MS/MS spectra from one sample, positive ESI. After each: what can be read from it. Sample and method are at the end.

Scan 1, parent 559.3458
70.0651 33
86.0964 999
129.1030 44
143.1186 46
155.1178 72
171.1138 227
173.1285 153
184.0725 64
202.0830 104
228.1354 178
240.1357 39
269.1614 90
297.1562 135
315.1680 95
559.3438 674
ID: C25H47N6O8+; most likely C25H46N6O8 as [M+H]+. No structure assigned. tR 6.2 min.
Annotated peaks: 86.0964 = C5H12N+ | 129.1030 = C6H13N2O+ | 143.1186 = C7H15N2O+ | 155.1178 = C8H15N2O+ | 171.1138 = C8H15N2O2+ | 173.1285 = C8H17N2O2+ | 184.0725 = C7H10N3O3+ | 202.0830 = C7H12N3O4+ | 228.1354 = C10H18N3O3+ | 269.1614 = C12H21N4O3+ | 559.3438 = C25H47N6O8+ precursor

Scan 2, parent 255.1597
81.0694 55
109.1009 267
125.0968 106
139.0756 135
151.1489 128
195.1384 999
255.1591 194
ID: C14H23O4+; most likely C14H22O4 as [M+H]+. No structure assigned. tR 9.4 min.
Annotated peaks: 81.0694 = C6H9+ | 109.1009 = C8H13+ | 125.0968 = C8H13O+ | 139.0756 = C8H11O2+ | 151.1489 = C11H19+ | 195.1384 = C12H19O2+ | 255.1591 = C14H23O4+ precursor

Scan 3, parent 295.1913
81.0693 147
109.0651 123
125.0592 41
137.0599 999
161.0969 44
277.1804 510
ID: C17H27O4+; most likely C17H26O4 as [M+H]+. No structure assigned. tR 10.1 min.
Annotated peaks: 81.0693 = C6H9+ | 109.0651 = C7H9O+ | 125.0592 = C7H9O2+ | 137.0599 = C8H9O2+ | 161.0969 = C11H13O+ | 277.1804 = C17H25O3+

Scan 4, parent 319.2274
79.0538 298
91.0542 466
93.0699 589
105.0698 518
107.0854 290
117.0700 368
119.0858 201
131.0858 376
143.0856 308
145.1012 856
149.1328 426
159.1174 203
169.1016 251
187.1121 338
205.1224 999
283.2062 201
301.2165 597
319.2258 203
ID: Composition C20H31O3+; not identified further. tR 10.7 min.
Annotated peaks: 79.0538 = C6H7+ | 91.0542 = C7H7+ | 93.0699 = C7H9+ | 105.0698 = C8H9+ | 107.0854 = C8H11+ | 117.0700 = C9H9+ | 119.0858 = C9H11+ | 131.0858 = C10H11+ | 143.0856 = C11H11+ | 145.1012 = C11H13+ | 149.1328 = C11H17+ | 159.1174 = C12H15+ | 169.1016 = C13H13+ | 187.1121 = C13H15O+ | 205.1224 = C13H17O2+ | 283.2062 = C20H27O+ | 301.2165 = C20H29O2+ | 319.2258 = C20H31O3+ precursor

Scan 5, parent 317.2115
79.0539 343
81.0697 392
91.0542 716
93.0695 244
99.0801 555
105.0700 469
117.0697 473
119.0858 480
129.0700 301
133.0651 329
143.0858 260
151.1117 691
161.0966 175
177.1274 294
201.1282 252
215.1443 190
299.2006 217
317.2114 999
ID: Composition C20H29O3+; not identified further. tR 11.2 min.
Annotated peaks: 79.0539 = C6H7+ | 81.0697 = C6H9+ | 91.0542 = C7H7+ | 93.0695 = C7H9+ | 99.0801 = C6H11O+ | 105.0700 = C8H9+ | 117.0697 = C9H9+ | 119.0858 = C9H11+ | 129.0700 = C10H9+ | 133.0651 = C9H9O+ | 143.0858 = C11H11+ | 151.1117 = C10H15O+ | 161.0966 = C11H13O+ | 177.1274 = C12H17O+ | 201.1282 = C14H17O+ | 215.1443 = C15H19O+ | 299.2006 = C20H27O2+ | 317.2114 = C20H29O3+ precursor

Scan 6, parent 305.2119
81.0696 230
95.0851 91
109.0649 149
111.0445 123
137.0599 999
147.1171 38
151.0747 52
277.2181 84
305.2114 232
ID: Composition C19H29O3+; not identified further. tR 11.6 min.
Annotated peaks: 81.0696 = C6H9+ | 95.0851 = C7H11+ | 109.0649 = C7H9O+ | 111.0445 = C6H7O2+ | 137.0599 = C8H9O2+ | 151.0747 = C9H11O2+ | 277.2181 = C18H29O2+ | 305.2114 = C19H29O3+ precursor

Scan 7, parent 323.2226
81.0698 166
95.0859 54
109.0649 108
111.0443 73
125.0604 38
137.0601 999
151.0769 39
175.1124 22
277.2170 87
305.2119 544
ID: C19H31O4+; most likely C19H30O4 as [M+H]+. No structure assigned. tR 11.6 min.
Annotated peaks: 81.0698 = C6H9+ | 95.0859 = C7H11+ | 109.0649 = C7H9O+ | 111.0443 = C6H7O2+ | 137.0601 = C8H9O2+ | 277.2170 = C18H29O2+ | 305.2119 = C19H29O3+

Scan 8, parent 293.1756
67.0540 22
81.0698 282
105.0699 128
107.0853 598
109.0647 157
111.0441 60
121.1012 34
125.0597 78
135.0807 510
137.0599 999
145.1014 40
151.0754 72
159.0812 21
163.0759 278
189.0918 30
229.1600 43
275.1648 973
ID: Composition C17H25O4+; not identified further. tR 11.6 min.
Annotated peaks: 81.0698 = C6H9+ | 105.0699 = C8H9+ | 107.0853 = C8H11+ | 109.0647 = C7H9O+ | 111.0441 = C6H7O2+ | 125.0597 = C7H9O2+ | 135.0807 = C9H11O+ | 137.0599 = C8H9O2+ | 145.1014 = C11H13+ | 151.0754 = C9H11O2+ | 163.0759 = C10H11O2+ | 229.1600 = C16H21O+ | 275.1648 = C17H23O3+
Structure candidates for C17H24O4 [M+H]+, most likely first: Cc1cc(O)cc2c1OC(C)(CCCC(C)C(=O)O)CC2 0.19 | Cc1cc(O)cc2c1OC(C)(CCC=C(CO)CO)CC2 0.03 | not listed 0.78

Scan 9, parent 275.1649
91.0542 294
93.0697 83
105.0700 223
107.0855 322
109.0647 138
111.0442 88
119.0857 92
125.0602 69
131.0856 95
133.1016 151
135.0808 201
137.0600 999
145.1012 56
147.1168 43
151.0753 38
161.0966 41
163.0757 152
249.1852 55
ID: Composition C17H23O3+; not identified further. tR 11.7 min.
Annotated peaks: 91.0542 = C7H7+ | 93.0697 = C7H9+ | 105.0700 = C8H9+ | 107.0855 = C8H11+ | 109.0647 = C7H9O+ | 111.0442 = C6H7O2+ | 119.0857 = C9H11+ | 125.0602 = C7H9O2+ | 131.0856 = C10H11+ | 133.1016 = C10H13+ | 135.0808 = C9H11O+ | 137.0600 = C8H9O2+ | 145.1012 = C11H13+ | 147.1168 = C11H15+ | 161.0966 = C11H13O+ | 163.0757 = C10H11O2+

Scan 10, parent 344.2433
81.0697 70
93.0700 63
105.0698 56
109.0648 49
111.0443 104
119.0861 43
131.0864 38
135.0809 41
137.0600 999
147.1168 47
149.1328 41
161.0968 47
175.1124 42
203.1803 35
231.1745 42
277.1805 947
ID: C18H34NO5+; most likely C18H30O5 as [M+NH4]+. No structure assigned. tR 11.7 min.
Annotated peaks: 81.0697 = C6H9+ | 93.0700 = C7H9+ | 105.0698 = C8H9+ | 109.0648 = C7H9O+ | 111.0443 = C6H7O2+ | 119.0861 = C9H11+ | 135.0809 = C9H11O+ | 137.0600 = C8H9O2+ | 147.1168 = C11H15+ | 149.1328 = C11H17+ | 161.0968 = C11H13O+ | 175.1124 = C12H15O+ | 231.1745 = C16H23O+ | 277.1805 = C17H25O3+
Structure candidates for C18H30O5 [M+NH4]+, most likely first: 11-(2-methoxy-3,4-dimethyl-5-oxofuran-2-yl)undecanoic acid, COC1(CCCCCCCCCCC(=O)O)OC(=O)C(C)=C1C 0.21 | COC(=O)CCCCCCCCCCC1(O)OC(=O)C(C)=C1C 0.05 | methyl 13-oxo-13-(2-oxooxolan-3-yl)tridecanoate, COC(=O)CCCCCCCCCCCC(=O)C1CCOC1=O 0.04 | not listed 0.70

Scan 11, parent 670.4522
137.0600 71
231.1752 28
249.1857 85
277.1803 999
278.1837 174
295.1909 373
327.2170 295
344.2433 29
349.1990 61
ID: Not annotated. tR 11.8 min.

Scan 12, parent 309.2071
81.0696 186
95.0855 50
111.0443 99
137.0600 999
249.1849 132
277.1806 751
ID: C18H29O4+; most likely C18H28O4 as [M+H]+. No structure assigned. tR 11.8 min.
Annotated peaks: 81.0696 = C6H9+ | 95.0855 = C7H11+ | 111.0443 = C6H7O2+ | 137.0600 = C8H9O2+ | 249.1849 = C16H25O2+ | 277.1806 = C17H25O3+

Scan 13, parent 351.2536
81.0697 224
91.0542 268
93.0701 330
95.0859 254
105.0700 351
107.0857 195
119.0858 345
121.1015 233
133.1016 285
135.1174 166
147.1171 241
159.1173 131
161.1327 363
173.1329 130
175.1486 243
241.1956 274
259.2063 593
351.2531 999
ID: Composition C21H35O4+; not identified further. tR 11.9 min.
Annotated peaks: 81.0697 = C6H9+ | 91.0542 = C7H7+ | 93.0701 = C7H9+ | 95.0859 = C7H11+ | 105.0700 = C8H9+ | 107.0857 = C8H11+ | 119.0858 = C9H11+ | 121.1015 = C9H13+ | 133.1016 = C10H13+ | 135.1174 = C10H15+ | 147.1171 = C11H15+ | 159.1173 = C12H15+ | 161.1327 = C12H17+ | 173.1329 = C13H17+ | 175.1486 = C13H19+ | 241.1956 = C18H25+ | 259.2063 = C18H27O+ | 351.2531 = C21H35O4+ precursor

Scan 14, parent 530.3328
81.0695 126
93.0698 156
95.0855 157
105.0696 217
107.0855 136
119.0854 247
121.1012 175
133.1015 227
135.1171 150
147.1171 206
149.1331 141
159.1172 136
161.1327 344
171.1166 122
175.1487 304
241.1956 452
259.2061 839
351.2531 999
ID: C27H48NO9+; most likely C27H44O9 as [M+NH4]+. No structure assigned. tR 11.9 min.
Annotated peaks: 81.0695 = C6H9+ | 93.0698 = C7H9+ | 95.0855 = C7H11+ | 105.0696 = C8H9+ | 107.0855 = C8H11+ | 119.0854 = C9H11+ | 121.1012 = C9H13+ | 133.1015 = C10H13+ | 135.1171 = C10H15+ | 147.1171 = C11H15+ | 149.1331 = C11H17+ | 159.1172 = C12H15+ | 161.1327 = C12H17+ | 171.1166 = C13H15+ | 175.1487 = C13H19+ | 241.1956 = C18H25+ | 259.2061 = C18H27O+ | 351.2531 = C21H35O4+

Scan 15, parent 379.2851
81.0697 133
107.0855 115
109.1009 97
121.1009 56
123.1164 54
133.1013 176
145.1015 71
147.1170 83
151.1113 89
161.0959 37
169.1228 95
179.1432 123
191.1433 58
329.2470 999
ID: Best ion formula, uncertain: C23H39O4+. tR 11.9 min.
Annotated peaks: 81.0697 = C6H9+ | 107.0855 = C8H11+ | 109.1009 = C8H13+ | 121.1009 = C9H13+ | 123.1164 = C9H15+ | 133.1013 = C10H13+ | 145.1015 = C11H13+ | 147.1170 = C11H15+ | 151.1113 = C10H15O+ | 169.1228 = C10H17O2+ | 179.1432 = C12H19O+ | 191.1433 = C13H19O+ | 329.2470 = C22H33O2+

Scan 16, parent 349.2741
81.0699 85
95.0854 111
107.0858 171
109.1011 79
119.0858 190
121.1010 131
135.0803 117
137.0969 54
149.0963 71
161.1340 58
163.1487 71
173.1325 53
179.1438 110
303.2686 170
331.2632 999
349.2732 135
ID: C22H37O3+; most likely C22H36O3 as [M+H]+. No structure assigned. tR 12.1 min.
Annotated peaks: 81.0699 = C6H9+ | 95.0854 = C7H11+ | 107.0858 = C8H11+ | 109.1011 = C8H13+ | 119.0858 = C9H11+ | 121.1010 = C9H13+ | 135.0803 = C9H11O+ | 137.0969 = C9H13O+ | 149.0963 = C10H13O+ | 163.1487 = C12H19+ | 173.1325 = C13H17+ | 179.1438 = C12H19O+ | 303.2686 = C21H35O+ | 331.2632 = C22H35O2+ | 349.2732 = C22H37O3+ precursor
Structure candidates for C22H36O3 [M+H]+, most likely first: 12,15-Epoxy-13,14-dimethyleicosa-10,12,14-trienoic acid, CCCCCc1oc(C=CCCCCCCCCC(=O)O)c(C)c1C 0.26 | 10-(4-octylfuran-3-yl)dec-8-enoic acid, CCCCCCCCc1cocc1CC=CCCCCCCC(=O)O 0.06 | CCCCC(C)CC1(CC)C=C(CC)C2(C=C(CC(C)C)C(=O)O2)O1 0.05 | not listed 0.63

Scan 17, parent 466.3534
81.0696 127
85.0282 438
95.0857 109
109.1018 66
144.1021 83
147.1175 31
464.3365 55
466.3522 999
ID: CAR 20:3;O, C27H47NO5, [M+H]+; acylcarnitine by its class-specific fragments. tR 12.1 min.
Annotated peaks: 81.0696 = C6H9+ | 85.0282 = C4H5O2+ | 95.0857 = C7H11+ | 109.1018 = C8H13+ | 144.1021 = C7H14NO2+ | 147.1175 = C11H15+ | 466.3522 = C27H48NO5+ precursor

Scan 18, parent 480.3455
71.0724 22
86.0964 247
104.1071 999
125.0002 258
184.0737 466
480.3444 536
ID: Composition C24H51NO6P+; not identified further. Likely class: Glycerophospholipids. tR 12.2 min.
Annotated peaks: 86.0964 = C5H12N+ | 104.1071 = C5H14NO+ | 125.0002 = C2H6O4P+ | 184.0737 = C5H15NO4P+ | 480.3444 = C24H51NO6P+ precursor

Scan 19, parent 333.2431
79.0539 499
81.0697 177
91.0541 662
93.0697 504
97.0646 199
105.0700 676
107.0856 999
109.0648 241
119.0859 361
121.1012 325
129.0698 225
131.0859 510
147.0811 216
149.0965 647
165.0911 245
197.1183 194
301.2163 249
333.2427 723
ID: Composition C21H33O3+; not identified further. tR 12.5 min.
Annotated peaks: 79.0539 = C6H7+ | 81.0697 = C6H9+ | 91.0541 = C7H7+ | 93.0697 = C7H9+ | 97.0646 = C6H9O+ | 105.0700 = C8H9+ | 107.0856 = C8H11+ | 109.0648 = C7H9O+ | 119.0859 = C9H11+ | 121.1012 = C9H13+ | 129.0698 = C10H9+ | 131.0859 = C10H11+ | 147.0811 = C10H11O+ | 149.0965 = C10H13O+ | 165.0911 = C10H13O2+ | 197.1183 = C11H17O3+ | 301.2163 = C20H29O2+ | 333.2427 = C21H33O3+ precursor

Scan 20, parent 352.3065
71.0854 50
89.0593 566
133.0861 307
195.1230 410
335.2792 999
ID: C18H42NO5+; most likely C18H38O5 as [M+NH4]+. No structure assigned. Likely class: Organooxygen compounds. tR 12.6 min.
Annotated peaks: 71.0854 = C5H11+ | 195.1230 = C8H19O5+ | 335.2792 = C18H39O5+
Structure candidates for C18H38O5 [M+NH4]+, most likely first: 2-[2-[2-(2-decoxyethoxy)ethoxy]ethoxy]ethanol, CCCCCCCCCCOCCOCCOCCOCCO 0.23 | 2-[2-[2-[2-(8-methylnonoxy)ethoxy]ethoxy]ethoxy]ethanol, CC(C)CCCCCCCOCCOCCOCCOCCO 0.06 | 2-[2-[2-[2-(3-methylnonoxy)ethoxy]ethoxy]ethoxy]ethanol, CCCCCCC(C)CCOCCOCCOCCOCCO 0.03 | not listed 0.68

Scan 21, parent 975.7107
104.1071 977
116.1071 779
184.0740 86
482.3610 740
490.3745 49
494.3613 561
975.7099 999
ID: Unassigned. tR 13.1 min.

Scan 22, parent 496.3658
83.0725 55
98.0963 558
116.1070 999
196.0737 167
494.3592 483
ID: No annotation. tR 13.1 min.

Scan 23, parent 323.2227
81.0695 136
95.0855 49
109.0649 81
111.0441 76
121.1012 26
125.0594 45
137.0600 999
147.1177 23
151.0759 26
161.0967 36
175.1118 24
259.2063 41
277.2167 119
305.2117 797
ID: C19H31O4+; most likely C19H30O4 as [M+H]+. No structure assigned. tR 13.2 min.
Annotated peaks: 81.0695 = C6H9+ | 95.0855 = C7H11+ | 109.0649 = C7H9O+ | 111.0441 = C6H7O2+ | 125.0594 = C7H9O2+ | 137.0600 = C8H9O2+ | 259.2063 = C18H27O+ | 277.2167 = C18H29O2+ | 305.2117 = C19H29O3+

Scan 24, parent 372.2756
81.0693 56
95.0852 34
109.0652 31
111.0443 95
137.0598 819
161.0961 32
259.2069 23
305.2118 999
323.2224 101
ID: Composition C20H38NO5+; not identified further. tR 13.2 min.
Annotated peaks: 81.0693 = C6H9+ | 111.0443 = C6H7O2+ | 137.0598 = C8H9O2+ | 305.2118 = C19H29O3+ | 323.2224 = C19H31O4+

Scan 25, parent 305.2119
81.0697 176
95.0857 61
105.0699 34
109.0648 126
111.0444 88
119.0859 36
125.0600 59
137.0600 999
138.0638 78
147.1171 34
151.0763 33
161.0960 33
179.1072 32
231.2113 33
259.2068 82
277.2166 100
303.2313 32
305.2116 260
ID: Composition C19H29O3+; not identified further. tR 13.2 min.
Annotated peaks: 81.0697 = C6H9+ | 95.0857 = C7H11+ | 109.0648 = C7H9O+ | 111.0444 = C6H7O2+ | 125.0600 = C7H9O2+ | 137.0600 = C8H9O2+ | 259.2068 = C18H27O+ | 277.2166 = C18H29O2+ | 305.2116 = C19H29O3+ precursor

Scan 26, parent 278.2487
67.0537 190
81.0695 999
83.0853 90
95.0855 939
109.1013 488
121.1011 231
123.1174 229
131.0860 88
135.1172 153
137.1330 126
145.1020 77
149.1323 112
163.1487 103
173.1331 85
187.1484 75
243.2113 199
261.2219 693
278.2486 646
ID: Composition C18H32NO+; not identified further. tR 13.9 min.
Annotated peaks: 67.0537 = C5H7+ | 81.0695 = C6H9+ | 83.0853 = C6H11+ | 95.0855 = C7H11+ | 109.1013 = C8H13+ | 121.1011 = C9H13+ | 123.1174 = C9H15+ | 131.0860 = C10H11+ | 135.1172 = C10H15+ | 137.1330 = C10H17+ | 145.1020 = C11H13+ | 149.1323 = C11H17+ | 163.1487 = C12H19+ | 243.2113 = C18H27+ | 261.2219 = C18H29O+ | 278.2486 = C18H32NO+ precursor

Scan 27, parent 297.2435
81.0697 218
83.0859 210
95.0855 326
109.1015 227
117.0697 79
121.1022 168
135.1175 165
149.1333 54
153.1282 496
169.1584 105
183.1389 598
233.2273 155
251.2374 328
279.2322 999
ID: Composition C18H33O3+; not identified further. tR 14.0 min.
Annotated peaks: 81.0697 = C6H9+ | 83.0859 = C6H11+ | 95.0855 = C7H11+ | 109.1015 = C8H13+ | 117.0697 = C9H9+ | 121.1022 = C9H13+ | 135.1175 = C10H15+ | 149.1333 = C11H17+ | 153.1282 = C10H17O+ | 169.1584 = C11H21O+ | 183.1389 = C11H19O2+ | 233.2273 = C17H29+ | 251.2374 = C17H31O+ | 279.2322 = C18H31O2+

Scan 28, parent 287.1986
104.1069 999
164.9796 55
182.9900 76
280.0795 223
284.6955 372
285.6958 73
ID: No annotation. tR 14.3 min.

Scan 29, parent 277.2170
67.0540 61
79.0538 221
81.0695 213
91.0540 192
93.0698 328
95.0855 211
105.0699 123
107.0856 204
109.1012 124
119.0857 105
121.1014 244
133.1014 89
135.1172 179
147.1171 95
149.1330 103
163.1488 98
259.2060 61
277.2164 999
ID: Composition C18H29O2+; not identified further. tR 14.5 min.
Annotated peaks: 67.0540 = C5H7+ | 79.0538 = C6H7+ | 81.0695 = C6H9+ | 91.0540 = C7H7+ | 93.0698 = C7H9+ | 95.0855 = C7H11+ | 105.0699 = C8H9+ | 107.0856 = C8H11+ | 109.1012 = C8H13+ | 119.0857 = C9H11+ | 121.1014 = C9H13+ | 133.1014 = C10H13+ | 135.1172 = C10H15+ | 147.1171 = C11H15+ | 149.1330 = C11H17+ | 163.1488 = C12H19+ | 259.2060 = C18H27O+ | 277.2164 = C18H29O2+ precursor

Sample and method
Species: Montastraea cavernosa
Instrument: impact II
Preparation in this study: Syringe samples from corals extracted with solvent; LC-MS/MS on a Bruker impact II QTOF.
Treatment: control bag
Material: coral syringe sample
Title: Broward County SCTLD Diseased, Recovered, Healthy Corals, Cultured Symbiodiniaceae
